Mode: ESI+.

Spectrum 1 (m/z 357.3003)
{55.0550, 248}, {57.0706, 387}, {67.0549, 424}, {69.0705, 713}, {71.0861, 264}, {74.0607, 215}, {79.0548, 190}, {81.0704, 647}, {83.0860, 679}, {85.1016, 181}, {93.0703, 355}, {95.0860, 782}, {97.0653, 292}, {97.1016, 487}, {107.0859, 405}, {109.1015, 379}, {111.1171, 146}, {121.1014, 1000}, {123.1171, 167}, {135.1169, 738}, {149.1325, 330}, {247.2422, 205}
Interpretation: MG 18:1, C21H40O4, [M+H]+ (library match). Eluted at 369 s.
Peak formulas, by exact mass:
- 55.0550 C4H7+
- 57.0706 C4H9+
- 67.0549 C5H7+
- 69.0705 C5H9+
- 71.0861 C5H11+
- 79.0548 C6H7+
- 81.0704 C6H9+
- 83.0860 C6H11+
- 85.1016 C6H13+
- 93.0703 C7H9+
- 95.0860 C7H11+
- 97.0653 C6H9O+
- 97.1016 C7H13+
- 107.0859 C8H11+
- 109.1015 C8H13+
- 111.1171 C8H15+
- 123.1171 C9H15+
- 149.1325 C11H17+
- 247.2422 C18H31+

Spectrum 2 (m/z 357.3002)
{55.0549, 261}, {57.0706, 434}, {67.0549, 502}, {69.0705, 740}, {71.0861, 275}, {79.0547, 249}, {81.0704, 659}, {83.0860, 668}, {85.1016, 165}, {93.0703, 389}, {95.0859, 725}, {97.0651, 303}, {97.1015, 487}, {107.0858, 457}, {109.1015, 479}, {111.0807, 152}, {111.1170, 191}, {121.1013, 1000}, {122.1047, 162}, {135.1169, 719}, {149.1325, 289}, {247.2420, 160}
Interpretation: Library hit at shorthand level: MG 18:1 | C21H40O4 | [M+H]+. Eluted at 370 s.
Peak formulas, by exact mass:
- 55.0549 C4H7+
- 57.0706 C4H9+
- 67.0549 C5H7+
- 69.0705 C5H9+
- 71.0861 C5H11+
- 79.0547 C6H7+
- 81.0704 C6H9+
- 83.0860 C6H11+
- 85.1016 C6H13+
- 93.0703 C7H9+
- 95.0859 C7H11+
- 97.0651 C6H9O+
- 97.1015 C7H13+
- 107.0858 C8H11+
- 109.1015 C8H13+
- 111.0807 C7H11O+
- 111.1170 C8H15+
- 149.1325 C11H17+
- 247.2420 C18H31+

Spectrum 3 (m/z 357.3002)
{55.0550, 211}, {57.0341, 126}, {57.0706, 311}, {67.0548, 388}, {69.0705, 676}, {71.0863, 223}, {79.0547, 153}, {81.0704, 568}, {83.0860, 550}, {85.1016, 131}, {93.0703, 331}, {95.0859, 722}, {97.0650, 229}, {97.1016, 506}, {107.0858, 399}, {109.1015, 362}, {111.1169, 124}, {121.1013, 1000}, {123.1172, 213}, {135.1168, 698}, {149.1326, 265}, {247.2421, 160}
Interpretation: C21H40O4, seen as [M+H]+: MG 18:1. Eluted at 372 s.
Peak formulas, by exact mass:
- 55.0550 C4H7+
- 57.0341 C3H5O+
- 57.0706 C4H9+
- 67.0548 C5H7+
- 69.0705 C5H9+
- 71.0863 C5H11+
- 79.0547 C6H7+
- 81.0704 C6H9+
- 83.0860 C6H11+
- 85.1016 C6H13+
- 93.0703 C7H9+
- 95.0859 C7H11+
- 97.0650 C6H9O+
- 97.1016 C7H13+
- 107.0858 C8H11+
- 109.1015 C8H13+
- 111.1169 C8H15+
- 123.1172 C9H15+
- 149.1326 C11H17+
- 247.2421 C18H31+

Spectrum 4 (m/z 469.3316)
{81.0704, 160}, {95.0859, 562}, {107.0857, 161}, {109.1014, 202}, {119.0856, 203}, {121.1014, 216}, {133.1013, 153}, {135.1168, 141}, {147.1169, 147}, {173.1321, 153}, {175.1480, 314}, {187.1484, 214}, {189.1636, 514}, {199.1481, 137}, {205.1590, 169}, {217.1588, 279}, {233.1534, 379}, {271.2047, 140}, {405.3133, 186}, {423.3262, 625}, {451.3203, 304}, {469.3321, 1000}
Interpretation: Level 3: C30H44O4 | [M+H]+ | CC1(C(=O)O)CCC2(C)CCC3(C)C(=C2C1)CC(=O)C1C2(C)CCC(=O)C(C)(C)C2CCC13C or isomer. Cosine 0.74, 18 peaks. Eluted at 373 s.
Peak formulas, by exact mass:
- 81.0704 C6H9+
- 95.0859 C7H11+
- 107.0857 C8H11+
- 119.0856 C9H11+
- 147.1169 C11H15+
- 175.1480 C13H19+
- 189.1636 C14H21+
- 205.1590 C14H21O+
- 217.1588 C15H21O+
- 233.1534 C15H21O2+
- 423.3262 C29H43O2+ (loss of CH2O2)
- 451.3203 C30H43O3+ (loss of H2O)
- 469.3321 C30H45O4+ precursor

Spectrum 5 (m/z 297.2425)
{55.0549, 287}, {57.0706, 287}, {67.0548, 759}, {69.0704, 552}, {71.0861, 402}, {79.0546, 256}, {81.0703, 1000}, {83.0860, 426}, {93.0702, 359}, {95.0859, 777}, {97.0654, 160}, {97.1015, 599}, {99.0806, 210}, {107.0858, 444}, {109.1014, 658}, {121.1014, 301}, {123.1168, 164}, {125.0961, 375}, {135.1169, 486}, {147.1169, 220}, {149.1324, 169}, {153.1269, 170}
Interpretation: [M+H]+ of FA 18:2;O, C18H32O3; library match, given at the level the spectrum supports. Eluted at 375 s.
Peak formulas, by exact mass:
- 55.0549 C4H7+
- 57.0706 C4H9+
- 67.0548 C5H7+
- 69.0704 C5H9+
- 71.0861 C5H11+
- 79.0546 C6H7+
- 81.0703 C6H9+
- 83.0860 C6H11+
- 93.0702 C7H9+
- 95.0859 C7H11+
- 97.0654 C6H9O+
- 97.1015 C7H13+
- 99.0806 C6H11O+
- 107.0858 C8H11+
- 109.1014 C8H13+
- 123.1168 C9H15+
- 125.0961 C8H13O+
- 147.1169 C11H15+
- 149.1324 C11H17+
- 153.1269 C10H17O+

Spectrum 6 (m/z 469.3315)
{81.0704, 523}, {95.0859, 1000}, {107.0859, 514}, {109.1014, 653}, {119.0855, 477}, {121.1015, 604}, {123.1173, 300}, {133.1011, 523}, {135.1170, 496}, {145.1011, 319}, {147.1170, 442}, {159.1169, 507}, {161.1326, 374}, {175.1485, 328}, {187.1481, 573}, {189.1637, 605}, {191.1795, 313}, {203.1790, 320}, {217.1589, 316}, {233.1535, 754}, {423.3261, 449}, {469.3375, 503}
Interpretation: Level 3: C30H44O4 | [M+H]+ | CC1(C(=O)O)CCC2(C)CCC3(C)C(=C2C1)CC(=O)C1C2(C)CCC(=O)C(C)(C)C2CCC13C or isomer. Eluted at 376 s.
Peak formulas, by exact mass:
- 81.0704 C6H9+
- 95.0859 C7H11+
- 107.0859 C8H11+
- 109.1014 C8H13+
- 119.0855 C9H11+
- 123.1173 C9H15+
- 145.1011 C11H13+
- 147.1170 C11H15+
- 159.1169 C12H15+
- 161.1326 C12H17+
- 175.1485 C13H19+
- 187.1481 C14H19+
- 189.1637 C14H21+
- 217.1589 C15H21O+
- 423.3261 C29H43O2+ (loss of CH2O2)
- 469.3375 C30H45O4+ precursor

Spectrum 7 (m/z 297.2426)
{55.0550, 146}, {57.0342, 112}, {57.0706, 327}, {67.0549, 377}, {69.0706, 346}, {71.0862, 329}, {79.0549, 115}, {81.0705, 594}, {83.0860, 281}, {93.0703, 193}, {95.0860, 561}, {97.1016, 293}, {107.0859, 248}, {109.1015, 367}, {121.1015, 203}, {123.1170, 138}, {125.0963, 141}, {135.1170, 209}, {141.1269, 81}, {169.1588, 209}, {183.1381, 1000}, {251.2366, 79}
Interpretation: Formula C18H32O3 ([M+H]+), rings plus double bonds: 3. No structure assigned. Eluted at 378 s.
Peak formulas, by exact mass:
- 55.0550 C4H7+
- 57.0342 C3H5O+
- 57.0706 C4H9+
- 67.0549 C5H7+
- 69.0706 C5H9+
- 71.0862 C5H11+
- 79.0549 C6H7+
- 81.0705 C6H9+
- 83.0860 C6H11+
- 93.0703 C7H9+
- 95.0860 C7H11+
- 97.1016 C7H13+
- 107.0859 C8H11+
- 109.1015 C8H13+
- 123.1170 C9H15+
- 125.0963 C8H13O+
- 141.1269 C9H17O+
- 169.1588 C11H21O+
- 183.1381 C11H19O2+
- 251.2366 C17H31O+ (loss of CH2O2)

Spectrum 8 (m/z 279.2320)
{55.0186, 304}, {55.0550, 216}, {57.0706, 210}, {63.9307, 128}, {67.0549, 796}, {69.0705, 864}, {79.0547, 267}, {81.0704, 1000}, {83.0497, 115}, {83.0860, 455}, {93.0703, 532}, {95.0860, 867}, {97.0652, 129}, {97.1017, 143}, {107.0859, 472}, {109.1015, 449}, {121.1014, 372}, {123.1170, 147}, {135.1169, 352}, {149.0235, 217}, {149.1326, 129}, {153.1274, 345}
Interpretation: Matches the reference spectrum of FA 18:2;O: C18H32O3, ion [M+H-H2O]+. Eluted at 380 s.
Peak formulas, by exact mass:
- 55.0550 C4H7+
- 57.0706 C4H9+
- 67.0549 C5H7+
- 69.0705 C5H9+
- 79.0547 C6H7+
- 81.0704 C6H9+
- 83.0497 C5H7O+
- 83.0860 C6H11+
- 93.0703 C7H9+
- 95.0860 C7H11+
- 97.0652 C6H9O+
- 97.1017 C7H13+
- 107.0859 C8H11+
- 109.1015 C8H13+
- 123.1170 C9H15+
- 149.1326 C11H17+

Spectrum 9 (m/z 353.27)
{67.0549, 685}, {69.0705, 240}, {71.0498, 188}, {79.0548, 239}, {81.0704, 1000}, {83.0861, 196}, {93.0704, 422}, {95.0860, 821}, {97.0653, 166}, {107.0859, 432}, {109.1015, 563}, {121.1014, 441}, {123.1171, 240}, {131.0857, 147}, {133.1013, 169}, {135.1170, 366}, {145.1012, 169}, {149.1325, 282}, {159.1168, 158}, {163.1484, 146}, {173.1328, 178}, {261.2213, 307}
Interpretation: C21H36O4, seen as [M+H]+: MG 18:3. Eluted at 387 s.
Peak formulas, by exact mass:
- 67.0549 C5H7+
- 69.0705 C5H9+
- 71.0498 C4H7O+
- 79.0548 C6H7+
- 81.0704 C6H9+
- 83.0861 C6H11+
- 93.0704 C7H9+
- 95.0860 C7H11+
- 107.0859 C8H11+
- 109.1015 C8H13+
- 123.1171 C9H15+
- 131.0857 C10H11+
- 145.1012 C11H13+
- 149.1325 C11H17+
- 159.1168 C12H15+
- 163.1484 C12H19+
- 173.1328 C13H17+
- 261.2213 C18H29O+ (loss of C3H8O3)

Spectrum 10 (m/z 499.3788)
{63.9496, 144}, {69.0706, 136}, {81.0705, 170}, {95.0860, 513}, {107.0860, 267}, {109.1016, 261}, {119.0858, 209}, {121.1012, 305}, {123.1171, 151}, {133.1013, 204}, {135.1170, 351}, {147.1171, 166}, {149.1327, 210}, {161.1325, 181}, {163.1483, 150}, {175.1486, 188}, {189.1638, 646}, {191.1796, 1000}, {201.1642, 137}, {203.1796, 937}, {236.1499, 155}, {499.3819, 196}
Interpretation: C32H50O4, [M+H]+: Ursolic acid 3-acetate or an isomer (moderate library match). CC(=O)OC1CCC2(C)C(CCC3(C)C2CC=C2C4C(C)C(C)CCC4(C(=O)O)CCC23C)C1(C)C Ambiguous: Oleanolic acid 3-acetate (CC(=O)OC1CCC2(C)C(CCC3(C)C2CC=C2C4CC(C)(C)CCC4(C(=O)O)CCC23C)C1(C)C) fits too. Eluted at 391 s.
Peak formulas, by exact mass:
- 69.0706 C5H9+
- 81.0705 C6H9+
- 95.0860 C7H11+
- 107.0860 C8H11+
- 109.1016 C8H13+
- 119.0858 C9H11+
- 123.1171 C9H15+
- 147.1171 C11H15+
- 149.1327 C11H17+
- 161.1325 C12H17+
- 163.1483 C12H19+
- 175.1486 C13H19+
- 189.1638 C14H21+
- 191.1796 C14H23+
- 201.1642 C15H21+
- 203.1796 C15H23+
- 499.3819 C32H51O4+ precursor

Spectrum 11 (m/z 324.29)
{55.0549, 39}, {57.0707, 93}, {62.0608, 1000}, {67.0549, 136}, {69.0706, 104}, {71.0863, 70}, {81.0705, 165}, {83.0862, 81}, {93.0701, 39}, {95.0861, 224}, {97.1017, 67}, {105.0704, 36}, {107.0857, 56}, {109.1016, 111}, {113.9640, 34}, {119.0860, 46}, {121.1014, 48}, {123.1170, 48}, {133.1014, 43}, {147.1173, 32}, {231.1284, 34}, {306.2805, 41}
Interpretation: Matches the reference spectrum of NAE 18:2: C20H37NO2, ion [M+H]+. Eluted at 395 s.
Peak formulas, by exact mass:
- 55.0549 C4H7+
- 57.0707 C4H9+
- 62.0608 C2H8NO+
- 67.0549 C5H7+
- 69.0706 C5H9+
- 71.0863 C5H11+
- 81.0705 C6H9+
- 83.0862 C6H11+
- 93.0701 C7H9+
- 95.0861 C7H11+
- 97.1017 C7H13+
- 105.0704 C8H9+
- 107.0857 C8H11+
- 109.1016 C8H13+
- 119.0860 C9H11+
- 123.1170 C9H15+
- 147.1173 C11H15+
- 306.2805 C20H36NO+ (loss of H2O)

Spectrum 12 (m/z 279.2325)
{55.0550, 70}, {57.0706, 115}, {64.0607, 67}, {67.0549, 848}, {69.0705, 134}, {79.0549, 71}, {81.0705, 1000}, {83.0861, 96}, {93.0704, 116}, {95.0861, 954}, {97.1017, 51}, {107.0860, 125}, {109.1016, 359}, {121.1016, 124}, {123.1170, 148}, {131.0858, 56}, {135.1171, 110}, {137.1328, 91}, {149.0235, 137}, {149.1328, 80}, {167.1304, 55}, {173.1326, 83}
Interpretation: Lipid FA 18:3 (C18H30O2, [M+H]+), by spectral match. Eluted at 396 s.
Peak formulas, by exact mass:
- 55.0550 C4H7+
- 67.0549 C5H7+
- 69.0705 C5H9+
- 79.0549 C6H7+
- 81.0705 C6H9+
- 83.0861 C6H11+
- 93.0704 C7H9+
- 95.0861 C7H11+
- 97.1017 C7H13+
- 107.0860 C8H11+
- 109.1016 C8H13+
- 123.1170 C9H15+
- 131.0858 C10H11+
- 137.1328 C10H17+
- 149.1328 C11H17+

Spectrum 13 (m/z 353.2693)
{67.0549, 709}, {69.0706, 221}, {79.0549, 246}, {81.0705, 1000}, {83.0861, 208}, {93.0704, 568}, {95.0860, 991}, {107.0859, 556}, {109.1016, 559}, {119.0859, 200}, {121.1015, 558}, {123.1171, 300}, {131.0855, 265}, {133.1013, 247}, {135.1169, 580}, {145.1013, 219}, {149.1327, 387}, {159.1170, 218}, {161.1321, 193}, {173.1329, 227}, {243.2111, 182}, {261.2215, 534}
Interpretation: Lipid MG 18:3 (C21H36O4, [M+H]+), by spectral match. Eluted at 396 s.
Peak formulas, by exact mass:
- 67.0549 C5H7+
- 69.0706 C5H9+
- 79.0549 C6H7+
- 81.0705 C6H9+
- 83.0861 C6H11+
- 93.0704 C7H9+
- 95.0860 C7H11+
- 107.0859 C8H11+
- 109.1016 C8H13+
- 119.0859 C9H11+
- 123.1171 C9H15+
- 131.0855 C10H11+
- 145.1013 C11H13+
- 149.1327 C11H17+
- 159.1170 C12H15+
- 161.1321 C12H17+
- 173.1329 C13H17+
- 243.2111 C18H27+
- 261.2215 C18H29O+ (loss of C3H8O3)

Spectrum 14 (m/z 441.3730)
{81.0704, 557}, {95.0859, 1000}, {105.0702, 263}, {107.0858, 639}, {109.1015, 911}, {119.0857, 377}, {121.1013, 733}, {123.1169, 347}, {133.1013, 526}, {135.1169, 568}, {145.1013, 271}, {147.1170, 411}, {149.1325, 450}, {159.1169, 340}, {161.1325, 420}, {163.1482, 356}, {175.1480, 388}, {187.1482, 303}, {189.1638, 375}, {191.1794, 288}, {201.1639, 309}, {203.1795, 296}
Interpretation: Level 2: 22-Hydoxy-2-hopen-1-one | C30H48O2 | [M+H]+ | CC(C)(O)C1CCC2(C)C1CCC1(C)C2CCC2C3(C)C(=O)C=CC(C)(C)C3CCC21C. Eluted at 397 s.
Peak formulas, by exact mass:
- 81.0704 C6H9+
- 95.0859 C7H11+
- 105.0702 C8H9+
- 107.0858 C8H11+
- 109.1015 C8H13+
- 119.0857 C9H11+
- 123.1169 C9H15+
- 145.1013 C11H13+
- 147.1170 C11H15+
- 149.1325 C11H17+
- 159.1169 C12H15+
- 161.1325 C12H17+
- 163.1482 C12H19+
- 175.1480 C13H19+
- 187.1482 C14H19+
- 189.1638 C14H21+
- 191.1794 C14H23+
- 201.1639 C15H21+
- 203.1795 C15H23+

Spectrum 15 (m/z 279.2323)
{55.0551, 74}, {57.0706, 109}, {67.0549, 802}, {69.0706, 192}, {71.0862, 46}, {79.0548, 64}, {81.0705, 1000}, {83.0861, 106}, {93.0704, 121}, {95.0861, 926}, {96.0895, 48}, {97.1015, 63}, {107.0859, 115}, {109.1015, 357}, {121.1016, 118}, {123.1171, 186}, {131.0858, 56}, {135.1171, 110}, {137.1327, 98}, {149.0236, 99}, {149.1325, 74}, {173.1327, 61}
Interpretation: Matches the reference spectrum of FA 18:2;O: C18H32O3, ion [M+H-H2O]+. Eluted at 400 s.
Peak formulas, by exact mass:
- 55.0551 C4H7+
- 57.0706 C4H9+
- 67.0549 C5H7+
- 69.0706 C5H9+
- 71.0862 C5H11+
- 79.0548 C6H7+
- 81.0705 C6H9+
- 83.0861 C6H11+
- 93.0704 C7H9+
- 95.0861 C7H11+
- 97.1015 C7H13+
- 107.0859 C8H11+
- 109.1015 C8H13+
- 123.1171 C9H15+
- 131.0858 C10H11+
- 137.1327 C10H17+
- 149.1325 C11H17+

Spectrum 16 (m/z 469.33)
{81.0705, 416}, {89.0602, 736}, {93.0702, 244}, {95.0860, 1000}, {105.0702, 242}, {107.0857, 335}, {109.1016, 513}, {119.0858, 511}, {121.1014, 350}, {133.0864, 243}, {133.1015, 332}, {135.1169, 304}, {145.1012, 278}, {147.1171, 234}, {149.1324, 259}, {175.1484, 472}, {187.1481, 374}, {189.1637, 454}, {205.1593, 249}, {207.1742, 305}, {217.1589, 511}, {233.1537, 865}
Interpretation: Level 3: C30H44O4 | [M+H]+ | CC1(C(=O)O)CCC2(C)CCC3(C)C(=C2C1)CC(=O)C1C2(C)CCC(=O)C(C)(C)C2CCC13C or isomer. Eluted at 402 s.
Peak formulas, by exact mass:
- 81.0705 C6H9+
- 93.0702 C7H9+
- 95.0860 C7H11+
- 105.0702 C8H9+
- 107.0857 C8H11+
- 109.1016 C8H13+
- 119.0858 C9H11+
- 145.1012 C11H13+
- 147.1171 C11H15+
- 149.1324 C11H17+
- 175.1484 C13H19+
- 187.1481 C14H19+
- 189.1637 C14H21+
- 217.1589 C15H21O+

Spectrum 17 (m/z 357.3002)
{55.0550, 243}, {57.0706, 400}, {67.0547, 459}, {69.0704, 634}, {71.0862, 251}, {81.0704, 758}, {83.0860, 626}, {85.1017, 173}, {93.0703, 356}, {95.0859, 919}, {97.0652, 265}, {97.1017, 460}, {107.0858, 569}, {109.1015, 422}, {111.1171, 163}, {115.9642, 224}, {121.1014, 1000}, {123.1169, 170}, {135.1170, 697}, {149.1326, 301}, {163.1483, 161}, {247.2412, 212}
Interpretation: [M+H]+ of MG 18:1, C21H40O4; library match, given at the level the spectrum supports. Eluted at 406 s.
Peak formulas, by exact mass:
- 55.0550 C4H7+
- 57.0706 C4H9+
- 67.0547 C5H7+
- 69.0704 C5H9+
- 71.0862 C5H11+
- 81.0704 C6H9+
- 83.0860 C6H11+
- 85.1017 C6H13+
- 93.0703 C7H9+
- 95.0859 C7H11+
- 97.0652 C6H9O+
- 97.1017 C7H13+
- 107.0858 C8H11+
- 109.1015 C8H13+
- 111.1171 C8H15+
- 123.1169 C9H15+
- 149.1326 C11H17+
- 163.1483 C12H19+

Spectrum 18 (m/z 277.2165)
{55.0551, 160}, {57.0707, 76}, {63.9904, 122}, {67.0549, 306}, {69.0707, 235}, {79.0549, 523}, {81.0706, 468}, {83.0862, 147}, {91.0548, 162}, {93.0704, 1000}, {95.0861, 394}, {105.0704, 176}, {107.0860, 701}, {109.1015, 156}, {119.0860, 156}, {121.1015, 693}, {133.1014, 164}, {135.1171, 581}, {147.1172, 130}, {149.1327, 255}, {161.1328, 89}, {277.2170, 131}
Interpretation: [M+H-H2O]+ of FA 18:3;O, C18H30O3; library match, given at the level the spectrum supports. Eluted at 409 s.
Peak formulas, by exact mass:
- 55.0551 C4H7+
- 57.0707 C4H9+
- 67.0549 C5H7+
- 69.0707 C5H9+
- 79.0549 C6H7+
- 81.0706 C6H9+
- 83.0862 C6H11+
- 91.0548 C7H7+
- 93.0704 C7H9+
- 95.0861 C7H11+
- 105.0704 C8H9+
- 107.0860 C8H11+
- 109.1015 C8H13+
- 119.0860 C9H11+
- 147.1172 C11H15+
- 149.1327 C11H17+
- 161.1328 C12H17+
- 277.2170 C18H29O2+ precursor

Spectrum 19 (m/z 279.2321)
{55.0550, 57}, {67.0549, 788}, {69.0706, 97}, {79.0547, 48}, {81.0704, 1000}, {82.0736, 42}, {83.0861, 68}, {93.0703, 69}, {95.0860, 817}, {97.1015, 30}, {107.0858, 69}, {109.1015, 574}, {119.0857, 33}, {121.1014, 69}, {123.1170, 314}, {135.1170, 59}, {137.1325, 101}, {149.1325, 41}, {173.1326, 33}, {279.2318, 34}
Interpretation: FA 18:2;O, C18H32O3, [M+H-H2O]+ (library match). Eluted at 415 s.
Peak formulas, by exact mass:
- 55.0550 C4H7+
- 67.0549 C5H7+
- 69.0706 C5H9+
- 79.0547 C6H7+
- 81.0704 C6H9+
- 83.0861 C6H11+
- 93.0703 C7H9+
- 95.0860 C7H11+
- 97.1015 C7H13+
- 107.0858 C8H11+
- 109.1015 C8H13+
- 119.0857 C9H11+
- 123.1170 C9H15+
- 137.1325 C10H17+
- 149.1325 C11H17+
- 279.2318 C18H31O2+ precursor

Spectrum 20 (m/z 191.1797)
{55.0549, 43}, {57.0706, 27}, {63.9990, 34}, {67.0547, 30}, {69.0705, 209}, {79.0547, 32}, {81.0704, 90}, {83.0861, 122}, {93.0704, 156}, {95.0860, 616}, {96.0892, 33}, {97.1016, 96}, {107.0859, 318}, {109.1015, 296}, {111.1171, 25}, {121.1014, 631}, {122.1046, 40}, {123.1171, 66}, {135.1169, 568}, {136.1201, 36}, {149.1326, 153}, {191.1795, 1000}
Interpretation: No annotation. Eluted at 420 s.

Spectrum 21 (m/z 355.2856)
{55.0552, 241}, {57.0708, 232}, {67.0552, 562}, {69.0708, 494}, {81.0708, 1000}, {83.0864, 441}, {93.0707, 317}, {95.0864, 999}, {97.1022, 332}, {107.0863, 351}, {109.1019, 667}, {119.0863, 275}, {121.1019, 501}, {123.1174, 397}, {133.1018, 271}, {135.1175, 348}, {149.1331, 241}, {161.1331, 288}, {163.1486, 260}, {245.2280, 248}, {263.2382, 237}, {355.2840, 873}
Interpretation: Tentative: MG 18:2 (C21H38O4, [M+H]+). Eluted at 421 s.
Peak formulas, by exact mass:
- 81.0708 C6H9+
- 83.0864 C6H11+
- 93.0707 C7H9+
- 95.0864 C7H11+
- 97.1022 C7H13+
- 107.0863 C8H11+
- 109.1019 C8H13+
- 119.0863 C9H11+
- 123.1174 C9H15+
- 149.1331 C11H17+
- 161.1331 C12H17+
- 163.1486 C12H19+
- 245.2280 C18H29+
- 263.2382 C18H31O+ (loss of C3H8O3)
- 355.2840 C21H39O4+ precursor

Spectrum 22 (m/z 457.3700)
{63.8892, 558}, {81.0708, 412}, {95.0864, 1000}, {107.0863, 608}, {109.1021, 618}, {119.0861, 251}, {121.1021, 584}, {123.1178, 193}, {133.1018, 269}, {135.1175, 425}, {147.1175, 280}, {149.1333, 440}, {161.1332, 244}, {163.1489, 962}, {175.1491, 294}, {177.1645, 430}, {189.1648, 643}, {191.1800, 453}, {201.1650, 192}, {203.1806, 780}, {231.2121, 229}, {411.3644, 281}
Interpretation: Ursolic acid, C30H48O3, [M+H]+, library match (level 2). SMILES CC1CCC2(C(=O)O)CCC3(C)C(=CCC4C5(C)CCC(O)C(C)(C)C5CCC43C)C2C1C. Eluted at 422 s.
Peak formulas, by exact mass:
- 81.0708 C6H9+
- 95.0864 C7H11+
- 107.0863 C8H11+
- 109.1021 C8H13+
- 119.0861 C9H11+
- 123.1178 C9H15+
- 147.1175 C11H15+
- 149.1333 C11H17+
- 161.1332 C12H17+
- 163.1489 C12H19+
- 175.1491 C13H19+
- 177.1645 C13H21+
- 189.1648 C14H21+
- 191.1800 C14H23+
- 201.1650 C15H21+
- 203.1806 C15H23+
- 231.2121 C17H27+
- 411.3644 C29H47O+ (loss of CH2O2)

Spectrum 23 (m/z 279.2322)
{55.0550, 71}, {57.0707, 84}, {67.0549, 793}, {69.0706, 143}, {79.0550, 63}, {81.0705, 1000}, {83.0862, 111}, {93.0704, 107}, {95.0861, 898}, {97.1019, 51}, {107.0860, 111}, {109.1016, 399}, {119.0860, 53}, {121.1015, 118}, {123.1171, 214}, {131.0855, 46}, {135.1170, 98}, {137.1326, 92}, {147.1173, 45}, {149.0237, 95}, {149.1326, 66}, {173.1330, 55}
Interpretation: [M+H-H2O]+ of FA 18:2;O, C18H32O3; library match, given at the level the spectrum supports. Eluted at 428 s.
Peak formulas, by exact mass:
- 55.0550 C4H7+
- 57.0707 C4H9+
- 67.0549 C5H7+
- 69.0706 C5H9+
- 79.0550 C6H7+
- 81.0705 C6H9+
- 83.0862 C6H11+
- 93.0704 C7H9+
- 95.0861 C7H11+
- 97.1019 C7H13+
- 107.0860 C8H11+
- 109.1016 C8H13+
- 119.0860 C9H11+
- 123.1171 C9H15+
- 131.0855 C10H11+
- 137.1326 C10H17+
- 147.1173 C11H15+
- 149.1326 C11H17+

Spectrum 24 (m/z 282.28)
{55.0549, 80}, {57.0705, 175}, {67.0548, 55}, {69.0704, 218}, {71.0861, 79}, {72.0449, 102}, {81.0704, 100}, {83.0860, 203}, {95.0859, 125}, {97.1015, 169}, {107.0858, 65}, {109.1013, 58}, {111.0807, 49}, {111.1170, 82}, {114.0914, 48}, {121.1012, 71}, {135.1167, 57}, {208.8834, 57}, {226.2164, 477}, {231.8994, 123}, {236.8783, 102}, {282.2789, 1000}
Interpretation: Formula C18H35NO ([M+H]+), rings plus double bonds: 2. No structure assigned. Eluted at 431 s.
Peak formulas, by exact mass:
- 55.0549 C4H7+
- 57.0705 C4H9+
- 67.0548 C5H7+
- 69.0704 C5H9+
- 71.0861 C5H11+
- 72.0449 C3H6NO+
- 81.0704 C6H9+
- 83.0860 C6H11+
- 95.0859 C7H11+
- 97.1015 C7H13+
- 107.0858 C8H11+
- 109.1013 C8H13+
- 111.0807 C7H11O+
- 111.1170 C8H15+
- 114.0914 C6H12NO+
- 226.2164 C14H28NO+ (loss of C4H8)
- 282.2789 C18H36NO+ precursor

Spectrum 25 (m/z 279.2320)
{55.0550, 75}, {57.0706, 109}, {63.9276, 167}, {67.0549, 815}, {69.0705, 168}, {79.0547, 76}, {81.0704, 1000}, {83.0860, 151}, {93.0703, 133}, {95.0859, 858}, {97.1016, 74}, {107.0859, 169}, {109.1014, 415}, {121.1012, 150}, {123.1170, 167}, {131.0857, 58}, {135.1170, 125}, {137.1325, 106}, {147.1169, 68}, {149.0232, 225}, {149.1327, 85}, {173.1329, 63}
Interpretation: FA 18:2;O, C18H32O3, [M+H-H2O]+ (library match). Eluted at 431 s.
Peak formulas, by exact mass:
- 55.0550 C4H7+
- 57.0706 C4H9+
- 67.0549 C5H7+
- 69.0705 C5H9+
- 79.0547 C6H7+
- 81.0704 C6H9+
- 83.0860 C6H11+
- 93.0703 C7H9+
- 95.0859 C7H11+
- 97.1016 C7H13+
- 107.0859 C8H11+
- 109.1014 C8H13+
- 123.1170 C9H15+
- 131.0857 C10H11+
- 137.1325 C10H17+
- 147.1169 C11H15+
- 149.1327 C11H17+

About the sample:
Organism: Euphorbiaceae
Mass spectrometer: Q-Exactive Plus
Preparation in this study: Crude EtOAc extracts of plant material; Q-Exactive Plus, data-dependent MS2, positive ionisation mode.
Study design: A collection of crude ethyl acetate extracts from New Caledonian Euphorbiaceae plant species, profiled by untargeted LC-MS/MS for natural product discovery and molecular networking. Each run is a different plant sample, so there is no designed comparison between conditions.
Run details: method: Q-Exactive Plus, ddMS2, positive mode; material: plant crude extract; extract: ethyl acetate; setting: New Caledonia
Study: New Caledonian Euphorbiaceae part1
Accession: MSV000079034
